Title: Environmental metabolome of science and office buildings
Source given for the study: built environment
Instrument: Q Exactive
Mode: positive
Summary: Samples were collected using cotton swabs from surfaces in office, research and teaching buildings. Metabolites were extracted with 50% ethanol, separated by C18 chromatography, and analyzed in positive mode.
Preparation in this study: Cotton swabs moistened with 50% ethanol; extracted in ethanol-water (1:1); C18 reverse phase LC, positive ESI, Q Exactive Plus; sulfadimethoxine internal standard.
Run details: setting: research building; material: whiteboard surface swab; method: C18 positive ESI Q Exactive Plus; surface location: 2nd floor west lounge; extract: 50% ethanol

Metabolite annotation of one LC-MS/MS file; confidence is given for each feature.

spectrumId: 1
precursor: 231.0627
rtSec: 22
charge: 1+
60.081   20
85.076   60
86.060   27
87.044   21
89.060   999 C4H9O2+
90.063   25
98.984   838
107.070   31
113.964   20
116.995   25
125.000   144
129.066   44
130.123   29
131.974   22
133.086   412
143.010   483 C7H4NaO2+ loss of C4H8O2
157.061   393
169.026   45 C9H6NaO2+ loss of C2H6O2
176.972   23
185.056   149
187.037   80 C9H8NaO3+ loss of C2H4O
187.071   50
194.081   26
200.044   32
213.052   21
231.062   689 C11H12NaO4+ (precursor)
-> Composition C11H12NaO4+; not identified further. This ion alone may not settle the call.

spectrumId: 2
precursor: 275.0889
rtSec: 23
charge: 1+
89.060   999 C4H9O2+
97.028   29
98.984   401 H4O4P+
107.070   31
113.071   53
113.964   190
125.000   151 C2H6O4P+
130.050   31
131.974   121
133.086   471 C6H13O3+
143.010   59 C2H8O5P+
154.990   37
169.026   61 C4H10O5P+
177.112   38
187.037   269 C4H12O6P+ loss of C4H8O2
211.931   133
217.104   26
229.942   29
231.062   199 C6H16O7P+ loss of C2H4O
238.071   20
275.088   256 C8H20O8P+ (precursor)
-> Ion C8H20O8P+, likely [M+H]+ of C8H19O8P; structure open.
Ranked candidates for C8H19O8P [M+H]+: O=P(O)(O)OCCOCCOCCOCCO (in silico): 0.17 | not listed: 0.83

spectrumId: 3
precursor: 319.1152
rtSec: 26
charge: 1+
87.044   34
89.060   999 C4H9O2+
98.984   83 H4O4P+
107.070   33
118.086   26
125.000   236 C2H6O4P+
133.086   551 C6H13O3+
141.055   29
143.011   28
157.049   25
169.026   110 C4H10O5P+
177.112   77 C8H17O4+
187.037   82 C4H12O6P+
213.052   28
217.105   33
231.063   65 C6H16O7P+ loss of C4H8O2
275.089   110 C8H20O8P+ loss of C2H4O
319.114   352 C10H24O9P+ (precursor)
-> Ion C10H24O9P+, likely [M+H]+ of C10H23O9P; structure open.
Ranked candidates for C10H23O9P [M+H]+: O=P(O)(O)OCCOCCOCCOCCOCCO (in silico): 0.22 | not listed: 0.78

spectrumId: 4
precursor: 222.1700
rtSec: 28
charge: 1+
72.044   28 C3H6NO+
72.081   572 C4H10N+
73.028   14
86.096   132 C5H12N+
89.060   26 C4H9O2+
91.054   12
103.039   17
116.107   14
222.170   999 C10H24NO4+ (precursor)
-> Composition C10H24NO4+; not identified further.

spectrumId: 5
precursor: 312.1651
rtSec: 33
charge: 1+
69.034   110 C4H5O+
72.044   727 C3H6NO+
72.081   532 C4H10N+
73.028   406 C3H5O2+
73.084   251
74.096   394 C4H12N+
81.070   122 C6H9+
86.096   303 C5H12N+
87.044   440 C4H7O2+
88.075   105 C4H10NO+
89.060   999 C4H9O2+
91.054   537 C7H7+
95.085   251 C7H11+
99.044   275 C5H7O2+
102.055   233 C4H8NO2+
103.039   880 C4H7O3+
103.075   121 C5H11O2+
107.085   111 C8H11+
116.071   148 C5H10NO2+
118.086   763 C5H12NO2+
123.080   128 C8H11O+
125.060   301 C7H9O2+
125.096   234 C8H13O+
133.086   503 C6H13O3+
149.023   272 C8H5O3+
151.039   554 C8H7O3+
161.044   133 C6H9O5+
180.088   459
221.101   271 C9H17O6+ loss of C3H9NO2
239.149   119 C10H23O6+ loss of C2H3NO2
248.900   293
249.095   105
266.159   399 C11H24NO6+ loss of CH2O2
266.911   277
271.015   122
312.167   260 C12H26NO8+ (precursor)
-> Tentative composition C12H26NO8+.
